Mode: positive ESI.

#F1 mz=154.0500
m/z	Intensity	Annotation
71.0495	3
72.9375	3
81.0701	3
93.0700	5
95.0492	9	C6H7O+ (CHNO2 lost)
95.0856	3
97.0650	3
99.0442	9	C5H7O2+ (C2HNO lost)
109.0648	4
109.1014	4
111.0806	4
112.0395	33	C5H6NO2+ (C2H2O lost)
113.9639	8
136.0762	2
137.0602	3
140.0346	100	C6H6NO3+ (CH2 lost)
141.0379	7
154.0501	13	precursor
What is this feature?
Likely formula C7H7NO3 ([M+H]+, ion C7H8NO3+). Estimated probability 0.99. Retention 1.8 min.

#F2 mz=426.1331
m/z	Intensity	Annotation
70.0655	8	C4H8N+
100.0393	10	C4H6NO2+
114.0375	11	C5H8NS+
122.0602	67	C7H8NO+
128.0532	43	C6H10NS+
160.0429	38	C6H10NO2S+
164.0707	90	C9H10NO2+
174.0587	100	C7H12NO2S+
175.0627	14
185.0925	9	C8H13N2O3+
189.0697	41
191.0849	39
217.0625	19
225.1097	19
235.0757	9
275.0663	11	C13H11N2O5+
323.1073	13	C15H19N2O4S+
349.0854	39	C16H17N2O5S+ (C2H7NO2 lost)
Which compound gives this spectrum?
Likely formula C18H23N3O7S ([M+H]+, ion C18H24N3O7S+). Class: Carboxylic acids and derivatives. Estimated probability 0.97. Retention 1.7 min.
Chance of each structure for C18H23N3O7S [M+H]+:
  0.09 CC(=O)NC(C(=O)NC(C(=O)O)C1NC(C(=O)O)C(C)(C)S1)c1ccc(O)cc1 (in silico)
  0.04 CC(=O)NC(C(=O)NC(C=NC(C(=O)O)C(C)(C)S)C(=O)O)c1ccc(O)cc1 (in silico)
  0.87 not listed

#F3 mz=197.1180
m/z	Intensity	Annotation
73.0288	39	C3H5O2+
85.0285	34	C4H5O2+
93.0700	52	C7H9+
95.0492	53	C6H7O+
95.0857	34	C7H11+
97.0285	56	C5H5O2+
99.0441	38	C5H7O2+ (C6H10O lost)
109.0649	35	C7H9O+ (C4H8O2 lost)
109.1013	57	C8H13+ (C3H4O3 lost)
119.0858	62	C9H11+ (C2H6O3 lost)
123.0806	67	C8H11O+ (C3H6O2 lost)
133.1015	100	C10H13+ (CH2O2 + H2O lost)
135.0807	39	C9H11O+ (C2H6O2 lost)
137.0965	71	C9H13O+ (C2H4O2 lost)
139.0755	31	C8H11O2+ (C3H6O lost)
151.0392	75
179.0705	48
179.1069	41	C11H15O2+ (H2O lost)
What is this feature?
Ion formula C11H17O3+; adduct and structure open. Estimated probability 1.00. Retention 2.4 min.

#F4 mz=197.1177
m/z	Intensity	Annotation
71.0495	39	C4H7O+
73.0287	25	C3H5O2+
85.0285	62	C4H5O2+
93.0701	32	C7H9+
95.0492	67	C6H7O+
99.0442	25	C5H7O2+ (C6H10O lost)
107.0492	34	C7H7O+ (C4H10O2 lost)
109.0649	34	C7H9O+ (C4H8O2 lost)
125.0599	26	C7H9O2+ (C4H8O lost)
133.1014	28	C10H13+ (CH2O2 + H2O lost)
134.0967	43
137.0963	42	C9H13O+ (C2H4O2 lost)
139.0757	25	C8H11O2+ (C3H6O lost)
145.0499	22
151.0391	53
161.0962	38	C11H13O+ (2 H2O lost)
179.0704	30
179.1070	100	C11H15O2+ (H2O lost)
Which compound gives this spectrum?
The ion is best explained as C11H17O3+. Retention 1.9 min.

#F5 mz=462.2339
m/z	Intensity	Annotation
119.0859	5	C9H11+
135.0807	11	C9H11O+
161.0961	7	C11H13O+
165.0912	7	C10H13O2+
175.0754	12	C11H11O2+
175.1121	6	C12H15O+
187.1119	7	C13H15O+
193.0864	5	C11H13O3+
199.1122	5	C14H15O+
201.1276	8	C14H17O+
203.1074	14	C13H15O2+
211.1124	6	C15H15O+
217.1219	9	C14H17O2+
229.1224	8	C15H17O2+
247.1331	33	C15H19O3+
248.1360	7
265.1436	100	C15H21O4+
266.1470	15
Which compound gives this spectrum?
Likely formula C21H32O10 ([M+NH4]+, ion C21H36NO10+). Class: Prenol lipids. Estimated probability 0.99. Retention 1.9 min.
Chance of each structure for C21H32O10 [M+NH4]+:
  0.28 dihydrophaseic acid 4-O-glucoside, CC(C=CC1(O)C2(C)COC1(C)CC(OC1OC(CO)C(O)C(O)C1O)C2)=CC(=O)O
  0.05 CC1C2(OC3OC(CO)C(O)C(O)C3O)CC34CC(=O)OC3(CC(O)C4C)C1(C)CO2
  0.67 not listed

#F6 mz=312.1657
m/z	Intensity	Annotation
69.0339	13	C4H5O+
69.0702	12	C5H9+
85.0286	100	C4H5O2+
87.0806	25	C5H11O+
91.0391	8	C3H7O3+
97.0286	25	C5H5O2+
99.0444	6	C5H7O2+
103.0390	18	C4H7O3+
115.8539	4
127.0394	33	C6H7O3+
133.0863	12	C6H13O3+
145.0498	52	C6H9O4+
147.0656	5	C6H11O4+
163.0607	5	C6H11O5+
177.0505	6
191.0914	5	C8H15O5+
248.9009	5
279.1446	6
Annotation?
Likely formula C12H22O8 ([M+NH4]+, ion C12H26NO8+). Estimated probability 0.96. Retention 1.8 min.

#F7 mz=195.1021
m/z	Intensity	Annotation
58.0656	18
73.0287	38	C3H5O2+
83.9299	18
89.0598	68
107.0493	21	C7H7O+ (C4H8O2 lost)
107.0857	44	C8H11+ (C3H4O3 lost)
109.9587	20
131.0858	24	C10H11+ (CH2O2 + H2O lost)
131.9513	16
133.0862	27
135.0443	93	C8H7O2+ (C3H8O lost)
135.0807	38	C9H11O+ (C2H4O2 lost)
137.0600	14	C8H9O2+ (C3H6O lost)
149.0964	49	C10H13O+ (CH2O2 lost)
149.9617	17
151.0392	22	C8H7O3+ (C3H8 lost)
177.0914	32	C11H13O2+ (H2O lost)
195.1023	100	precursor
What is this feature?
Ion formula C11H15O3+; adduct and structure open. Estimated probability 1.00. Retention 1.5 min.

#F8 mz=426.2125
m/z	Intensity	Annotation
70.0656	3
91.8904	3
91.8928	3
104.1070	3
167.0705	100	C9H11O3+
168.0738	11
174.0589	3
184.0736	3
191.0708	6	C11H11O3+
215.1788	3
239.2104	2
242.0727	3
301.1080	3
314.0853	3
335.6956	3
345.1332	11	C19H21O6+ (C2H11NO2 lost)
346.1372	5
401.7723	3
What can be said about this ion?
Likely formula C21H28O8 ([M+NH4]+, ion C21H32NO8+). Estimated probability 0.92. Retention 2.0 min.
Chance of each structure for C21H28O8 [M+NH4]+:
  0.15 CCOC(c1cc(OC)c(O)c(OC)c1)C(CO)c1cc(OC)c(O)c(OC)c1
  0.85 not listed

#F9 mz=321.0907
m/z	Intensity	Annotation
70.0655	15	C4H8N+
119.0495	26	C8H7O+
134.0605	12	C8H8NO+
141.0485	34	C6H9N2S+
160.0430	17	C6H10NO2S+
171.0588	14	C7H11N2OS+
187.0540	17	C7H11N2O2S+
189.0663	10	C10H9N2O2+
201.0666	67	C11H9N2O2+
221.0384	12	C10H9N2O2S+
232.0797	20	C13H14NOS+ (C2H3NO3 lost)
241.1430	11
247.0716	22	C12H11N2O4+ (C3H6S lost)
247.0906	30	C13H15N2OS+ (C2H2O3 lost)
258.0586	19	C14H12NO2S+ (CH5NO2 lost)
275.0851	98	C14H15N2O2S+ (CH2O2 lost)
293.0954	11	C14H17N2O3S+ (CO lost)
321.0909	100	precursor
Best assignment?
Likely formula C15H16N2O4S ([M+H]+, ion C15H17N2O4S+). Estimated probability 0.82. Retention 1.9 min.
Chance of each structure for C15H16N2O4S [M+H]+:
  0.12 6beta-[(p-hydroxybenzylidene)amino]penicillanic acid, CC1(C)SC2C(N=Cc3ccc(O)cc3)C(=O)N2C1C(=O)O
  0.03 CC1(C)SC2C(N=Cc3ccccc3O)C(=O)N2C1C(=O)O
  0.85 not listed

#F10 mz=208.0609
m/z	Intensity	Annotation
59.0496	6
84.9599	14
99.0443	4
115.0756	4
121.0651	4
123.0806	4
143.9973	6
145.1015	3
149.0600	5	C9H9O2+ (CHNO2 lost)
149.0962	6
151.0756	4
151.1118	4
162.0551	100	C9H8NO2+ (CH2O2 lost)
163.0585	10
190.0504	4
190.1232	5
191.1067	3
208.0607	10	precursor
Annotation?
Likely formula C10H9NO4 ([M+H]+, ion C10H10NO4+). Estimated probability 0.90. Retention 2.0 min.

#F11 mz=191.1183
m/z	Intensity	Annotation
60.0449	8	C2H6NO+
81.0701	29	C6H9+
105.9631	29
107.9600	13
109.0650	7	C7H9O+ (C4H6N2 lost)
127.0757	17
128.0195	20
130.0655	100	C9H8N+ (C2H7NO lost)
131.0688	7
131.0859	8	C10H11+ (CH4N2O lost)
132.0812	8	C9H10N+ (C2H5NO lost)
133.0650	10	C9H9O+ (C2H6N2 lost)
137.0601	13
145.0862	8
149.9530	9
155.0704	7
173.0812	9
174.0917	13	C11H12NO+ (NH3 lost)
Identity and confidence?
Ion formula C11H15N2O+; adduct and structure open. Class: Indoles and derivatives. Estimated probability 0.95. Retention 1.5 min.

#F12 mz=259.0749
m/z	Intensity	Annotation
55.0185	3
85.0289	3
88.0760	7	C4H10NO+
95.0494	8	C6H7O+
97.0649	3
114.0375	9	C5H8NS+
123.0810	3
142.0325	100	C6H8NOS+
143.0362	5
153.0913	4
170.0274	13	C7H8NO2S+ (C3H7NO2 lost)
199.0542	3
207.1023	5
207.1386	3
225.1488	3
232.0720	3
241.0643	26	C10H13N2O3S+ (H2O lost)
259.0748	10	precursor
Annotation?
Likely formula C10H14N2O4S ([M+H]+, ion C10H15N2O4S+). Class: Carboxylic acids and derivatives. Estimated probability 0.93. Retention 1.6 min.

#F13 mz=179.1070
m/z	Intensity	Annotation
73.0287	45	C3H5O2+
85.0286	36	C4H5O2+ (C7H10 lost)
91.0544	24	C7H7+ (C4H8O2 lost)
93.0700	27	C7H9+ (C4H6O2 lost)
105.0701	45	C8H9+ (C3H6O2 lost)
111.9685	94
119.0495	39	C8H7O+ (C3H8O lost)
119.0858	46	C9H11+ (C2H4O2 lost)
121.0651	60	C8H9O+ (C3H6O lost)
121.1015	29	C9H13+ (C2H2O2 lost)
123.0807	25	C8H11O+ (C3H4O lost)
127.0393	26
133.1015	96	C10H13+ (CH2O2 lost)
135.0808	27	C9H11O+ (C2H4O lost)
139.9636	28
147.0443	20
163.0755	100	C10H11O2+ (CH4 lost)
179.1071	52	precursor
Identity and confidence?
Ion formula C11H15O2+; adduct and structure open. Possibly formed in the source. Estimated probability 1.00. Retention 2.4 min.

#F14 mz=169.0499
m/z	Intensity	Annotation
79.0544	6	C6H7+ (C2H2O4 lost)
81.0337	8	C5H5O+ (C3H4O3 lost)
81.0701	23	C6H9+ (C2O4 lost)
107.0856	10
109.0286	31	C6H5O2+ (C2H4O2 lost)
109.0650	52
111.0442	24	C6H7O2+ (C2H2O2 lost)
123.0806	19
125.0963	7
126.0314	21	C6H6O3+•
127.0392	17	C6H7O3+ (C2H2O lost)
128.0195	7
141.0549	100	C7H9O3+ (CO lost)
142.0582	10
151.0754	6
153.0911	8
155.0341	73	C7H7O4+ (CH2 lost)
169.0498	63	precursor
Which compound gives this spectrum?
Likely formula C8H8O4 ([M+H]+, ion C8H9O4+). Estimated probability 0.93. Retention 2.1 min.
Chance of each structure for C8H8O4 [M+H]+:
  0.18 2,6-Dimethoxyquinone, COC1=CC(=O)C=C(OC)C1=O
  0.14 2,5-Dimethoxy-1,4-benzoquinone, COC1=CC(=O)C(OC)=CC1=O
  0.05 4,5-dimethoxycyclohexa-3,5-diene-1,2-dione, COC1=CC(=O)C(=O)C=C1OC
  0.04 3,5-dimethoxycyclohexa-3,5-diene-1,2-dione, COC1=CC(=O)C(=O)C(OC)=C1
  0.59 not listed

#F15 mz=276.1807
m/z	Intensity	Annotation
97.0649	40	C6H9O+
99.0443	24	C5H7O2+
101.0599	28	C5H9O2+
111.0806	22	C7H11O+
127.0756	24	C7H11O2+
139.0757	25	C8H11O2+
149.0963	15	C10H13O+
163.1120	18	C11H15O+
177.1278	23	C12H17O+ (CH9NO4 lost)
187.1121	15	C13H15O+ (H11NO4 lost)
205.1227	77	C13H17O2+ (H9NO3 lost)
211.1333	15	C12H19O3+ (CH7NO2 lost)
223.1331	100	C13H19O3+ (2 H2O + NH3 lost)
224.1360	16
241.1074	17
241.1436	78	C13H21O4+ (H2O + NH3 lost)
259.1183	15
259.1543	50	C13H23O5+ (NH3 lost)
Best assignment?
Ion formula C13H26NO5+; adduct and structure open. Estimated probability 1.00. Retention 2.4 min.

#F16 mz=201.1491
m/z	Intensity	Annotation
67.0546	11	C5H7+
71.0495	60	C4H7O+
73.0651	46	C4H9O+
81.0701	20	C6H9+
85.0650	12	C5H9O+
93.0700	33	C7H9+
95.0856	57	C7H11+
97.0650	100	C6H9O+
99.0442	12	C5H7O2+
99.0806	63	C6H11O+
105.0701	10	C8H9+ (C3H12O3 lost)
107.0857	8	C8H11+ (C3H10O3 lost)
111.0807	9	C7H11O+ (C4H10O2 lost)
137.1329	18	C10H17+ (CH2O2 + H2O lost)
147.1171	14	C11H15+ (3 H2O lost)
153.1276	16	C10H17O+ (CH4O2 lost)
165.1277	16	C11H17O+ (2 H2O lost)
183.1384	58	C11H19O2+ (H2O lost)
Identity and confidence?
Ion formula C11H21O3+; adduct and structure open. Estimated probability 1.00. Retention 2.3 min.

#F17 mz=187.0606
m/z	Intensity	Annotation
81.0701	7	C6H9+
95.0856	3
100.0758	6
109.0286	7	C6H5O2+ (C2H6O3 lost)
109.0649	4
113.0235	5	C5H5O3+ (C3H6O2 lost)
123.0806	5
125.0965	3
127.0392	48	C6H7O3+ (C2H4O2 lost)
128.0425	3
135.0807	3
141.0549	18	C7H9O3+ (CH2O2 lost)
153.0911	8
155.0340	100	C7H7O4+ (CH4O lost)
156.0373	7
169.0497	4	C8H9O4+ (H2O lost)
171.1016	3
187.0604	5	precursor
Annotation?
Best ion formula, uncertain: C8H11O5+. Estimated probability 0.79. Retention 2.1 min.

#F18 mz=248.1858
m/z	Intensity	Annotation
85.0650	66	C5H9O+
99.0442	11	C5H7O2+
102.0552	29
107.0858	18	C8H11+
109.0648	12	C7H9O+
120.0810	100
121.1013	11	C9H13+
123.0808	10	C8H11O+
125.0964	11	C8H13O+
139.1121	10	C9H15O+
149.0964	18	C10H13O+ (C2H13NO3 lost)
153.0912	23	C9H13O2+ (C3H13NO2 lost)
167.1069	98	C10H15O2+ (C2H11NO2 lost)
168.1102	10
185.1176	25	C10H17O3+ (C2H9NO lost)
195.1017	38
213.1125	13
224.9274	19
Annotation?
Ion formula C12H26NO4+; adduct and structure open. Estimated probability 0.99. Retention 1.5 min.

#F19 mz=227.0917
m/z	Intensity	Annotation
55.0184	6	C3H3O+
73.0287	45	C3H5O2+
85.0649	5	C5H9O+
95.0492	6	C6H7O+
99.0441	5	C5H7O2+
123.0443	13	C7H7O2+
140.0472	53	C7H8O3+•
141.0506	4
149.0963	3
155.0705	96	C8H11O3+ (C3H4O2 lost)
156.0738	8
181.0499	100	C9H9O4+ (C2H6O lost)
181.0861	4
182.0533	10
191.1070	3
209.0812	28	C11H13O4+ (H2O lost)
210.0843	3
227.0916	21	precursor
Which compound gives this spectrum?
Likely formula C11H14O5 ([M+H]+, ion C11H15O5+). Class: Organooxygen compounds. Estimated probability 1.00. Retention 2.4 min.
Chance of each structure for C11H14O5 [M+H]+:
  0.44 COc1cc(C(=O)CCO)cc(OC)c1O
  0.03 COc1cc(C(=O)CCO)cc(CO)c1O
  0.53 not listed

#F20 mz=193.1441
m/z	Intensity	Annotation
57.0340	9	C3H5O+
58.0656	5
59.0496	100	C3H7O+
60.0530	3
87.0441	2
89.0599	3
97.0649	3
98.0683	2
105.0701	2
107.9600	4
117.0912	3
133.0651	2
133.1014	3
135.0443	17
135.0807	3
142.0947	3
157.1223	3
170.9732	3
Annotation?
Likely formula C9H20O4 ([M+H]+, ion C9H21O4+). Class: Organooxygen compounds. Estimated probability 0.95. Retention 2.2 min.
Chance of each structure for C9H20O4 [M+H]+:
  0.34 2-[2-(2-hydroxypropoxy)propoxy]propan-1-ol, CC(O)COC(C)COC(C)CO
  0.28 3-[3-(3-hydroxypropoxy)propoxy]propan-1-ol, OCCCOCCCOCCCO
  0.05 1-[2-(2-hydroxypropoxy)propoxy]propan-2-ol, CC(O)COCC(C)OCC(C)O
  0.33 not listed

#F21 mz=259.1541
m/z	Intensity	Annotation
95.0492	42	C6H7O+
97.0649	100	C6H9O+
99.0442	55	C5H7O2+
100.0393	37
101.0599	51	C5H9O2+
111.0807	74	C7H11O+
127.0757	37	C7H11O2+
139.0757	43	C8H11O2+
146.0451	76
165.0912	41	C10H13O2+ (C3H10O3 lost)
167.0705	37
177.1277	41	C12H17O+ (CH6O4 lost)
205.1227	73	C13H17O2+ (3 H2O lost)
207.1021	43	C12H15O3+ (CH8O2 lost)
207.1383	34
223.1331	91	C13H19O3+ (2 H2O lost)
225.1123	46	C12H17O4+ (CH6O lost)
241.1436	34	C13H21O4+ (H2O lost)
What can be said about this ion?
Ion formula C13H23O5+; adduct and structure open. Estimated probability 0.99. Retention 2.4 min.

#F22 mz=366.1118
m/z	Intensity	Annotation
85.0399	2
90.9768	4
91.8903	1
113.0346	14	C4H5N2O2+
113.0381	2
114.0374	14	C5H8NS+
120.0809	2
157.0468	1
160.0428	100	C6H10NO2S+
161.0461	5
162.0387	2
182.0818	1
185.1841	1
198.8729	1
207.0768	7	C10H11N2O3+
263.9728	1
333.7849	1
336.4139	1
What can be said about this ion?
Likely formula C16H19N3O5S ([M+H]+, ion C16H20N3O5S+). Class: Peptidomimetics. Estimated probability 0.97. Retention 1.9 min.
Chance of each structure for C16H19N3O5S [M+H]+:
  0.18 amoxicillin diketopiperazine, CC1(C)SC(C2NC(=O)C(c3ccc(O)cc3)NC2=O)NC1C(=O)O
  0.82 not listed

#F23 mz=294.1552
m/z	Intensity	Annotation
86.0966	36
93.0700	7	C7H9+
111.0807	8	C7H11O+
121.0650	6	C8H9O+
136.0625	7
136.0762	10
139.0758	100	C8H11O2+
140.0791	9
167.0706	79	C9H11O3+
168.0741	6
185.0813	9	C9H13O4+
205.0502	14
241.1073	37	C12H17O5+ (2 H2O + NH3 lost)
242.1105	7
248.1763	5
259.1180	48	C12H19O6+ (H2O + NH3 lost)
260.1213	9
263.0525	5
Best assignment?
Ion formula C12H24NO7+; adduct and structure open. Estimated probability 1.00. Retention 2.2 min.

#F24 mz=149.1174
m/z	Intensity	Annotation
57.0340	3
59.0496	100	C3H7O+ (C4H10O2 lost)
68.9825	5
73.0651	96	C4H9O+ (C3H8O2 lost)
74.0684	4
82.0140	9
86.9929	7
100.0244	24
105.0035	8
105.0337	16
105.0700	5
105.9632	11
110.0089	16
118.0350	4
123.0807	9
128.0195	59
130.9668	4
146.0301	6
Identity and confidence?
Likely formula C7H16O3 ([M+H]+, ion C7H17O3+). Class: Organooxygen compounds. Estimated probability 0.96. Retention 1.9 min.

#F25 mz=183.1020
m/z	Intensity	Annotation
71.0495	14	C4H7O+
81.0701	11	C6H9+
93.0700	28	C7H9+ (C3H6O3 lost)
95.0856	26	C7H11+ (C3H4O3 lost)
97.0649	29	C6H9O+ (C4H6O2 lost)
99.0441	100	C5H7O2+ (C5H8O lost)
113.9639	46
119.0858	15	C9H11+ (CH2O2 + H2O lost)
123.0806	44	C8H11O+ (C2H4O2 lost)
125.0600	70	C7H9O2+ (C3H6O lost)
127.0756	21	C7H11O2+ (C3H4O lost)
137.0965	46	C9H13O+ (CH2O2 lost)
141.0913	12	C8H13O2+ (C2H2O lost)
141.9589	11
147.0807	16	C10H11O+ (2 H2O lost)
155.1068	27	C9H15O2+ (CO lost)
165.0912	60	C10H13O2+ (H2O lost)
183.1020	56	precursor
Which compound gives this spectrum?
Ion formula C10H15O3+; adduct and structure open. Estimated probability 1.00. Retention 1.8 min.

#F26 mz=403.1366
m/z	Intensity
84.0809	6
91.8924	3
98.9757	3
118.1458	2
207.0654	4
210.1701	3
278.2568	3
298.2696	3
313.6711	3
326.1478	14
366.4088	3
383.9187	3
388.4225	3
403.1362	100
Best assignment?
Unknown. Retention 2.0 min.

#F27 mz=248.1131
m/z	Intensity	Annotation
79.0545	4	C6H7+
81.0701	10	C6H9+
83.0493	3
97.0649	4
107.0492	7	C7H7O+
109.0650	7	C7H9O+
111.0442	27	C6H7O2+
125.0600	28	C7H9O2+
129.0550	4	C6H9O3+
135.0444	14	C8H7O2+
137.0601	4
153.0547	31	C8H9O3+ (C2H9NO3 lost)
153.0912	9	C9H13O2+ (CH5NO4 lost)
171.0653	100	C8H11O4+ (C2H7NO2 lost)
172.0686	9
195.1019	4
213.1125	11
231.0865	14	C10H15O6+ (NH3 lost)
Which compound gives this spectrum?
Likely formula C10H14O6 ([M+NH4]+, ion C10H18NO6+). Estimated probability 0.99. Retention 2.1 min.

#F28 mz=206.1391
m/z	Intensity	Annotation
84.9598	11
99.0442	6	C5H7O2+
107.0857	12	C8H11+ (CH9NO4 lost)
123.0806	9	C8H11O+ (CH9NO3 lost)
124.0841	8
125.0964	16	C8H13O+ (CH7NO3 lost)
127.0393	7
143.1070	86	C8H15O2+ (CH5NO2 lost)
143.9971	5
144.1103	8
149.0964	18
152.0791	6
153.0913	10	C9H13O2+ (2 H2O + NH3 lost)
162.0551	10
170.0897	5
171.1018	100	C9H15O3+ (H2O + NH3 lost)
172.1052	11
206.1388	5	precursor
Annotation?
Likely formula C9H16O4 ([M+NH4]+, ion C9H20NO4+). Estimated probability 0.95. Retention 2.3 min.

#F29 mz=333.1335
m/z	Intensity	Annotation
83.0606	2
99.0441	2
109.0649	2
123.0441	2
130.0656	3
137.0601	96	C8H9O2+
138.0634	7
149.0599	13	C9H9O2+
150.0634	3
165.0912	3
167.0705	100	C9H11O3+
168.0737	9
188.0708	4
264.0180	5
282.0290	4
283.0962	2
315.1457	4
316.1289	2
Which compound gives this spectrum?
Ion formula C18H21O6+; adduct and structure open. Estimated probability 1.00. Retention 2.0 min.

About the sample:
Species: Homo sapiens
Instrument: Q Exactive
Study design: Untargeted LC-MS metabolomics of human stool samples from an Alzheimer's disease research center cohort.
Sample metadata: material: stool
Study: U19 Stanford ADRC Samples
